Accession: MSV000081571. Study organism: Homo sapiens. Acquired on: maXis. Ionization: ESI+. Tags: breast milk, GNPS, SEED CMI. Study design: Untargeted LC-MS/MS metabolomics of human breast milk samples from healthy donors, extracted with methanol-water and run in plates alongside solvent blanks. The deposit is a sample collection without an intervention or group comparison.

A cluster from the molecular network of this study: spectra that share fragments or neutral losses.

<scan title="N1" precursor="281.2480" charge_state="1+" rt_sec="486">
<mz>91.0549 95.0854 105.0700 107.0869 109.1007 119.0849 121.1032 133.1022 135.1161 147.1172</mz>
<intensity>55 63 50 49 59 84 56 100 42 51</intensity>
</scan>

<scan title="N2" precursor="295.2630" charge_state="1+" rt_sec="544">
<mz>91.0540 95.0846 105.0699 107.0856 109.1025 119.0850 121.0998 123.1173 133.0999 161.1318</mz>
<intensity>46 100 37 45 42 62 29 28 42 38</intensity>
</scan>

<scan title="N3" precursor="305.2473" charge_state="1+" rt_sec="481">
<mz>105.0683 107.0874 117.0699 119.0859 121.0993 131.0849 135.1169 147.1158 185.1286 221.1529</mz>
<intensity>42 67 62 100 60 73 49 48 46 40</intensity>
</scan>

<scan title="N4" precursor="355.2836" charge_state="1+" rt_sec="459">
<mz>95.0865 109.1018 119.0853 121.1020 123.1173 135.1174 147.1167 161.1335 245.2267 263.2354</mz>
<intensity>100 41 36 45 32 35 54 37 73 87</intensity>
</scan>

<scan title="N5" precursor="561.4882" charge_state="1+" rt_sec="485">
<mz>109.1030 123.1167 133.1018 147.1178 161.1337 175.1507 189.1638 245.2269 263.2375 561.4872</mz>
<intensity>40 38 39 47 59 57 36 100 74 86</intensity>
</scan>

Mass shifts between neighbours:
N4 - N1: 74.0356 (+C3H6O2)
N5 - N4: 206.2047 (+C15H26)
N4 - N2: 60.0206 (+C2H4O2)
N3 - N1: 23.9993 (+C2)

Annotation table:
N4: C21H39O4+; most likely C21H38O4 as [M+H]+. No structure assigned.
N1: The ion is C18H33O2+.
N5: The ion is C36H65O4+.
N2: The ion is C19H35O2+.
N3: Assigned ions: 131.0849 C10H11+, 119.0859 C9H11+, 117.0699 C9H9+. The ion is C20H33O2+.
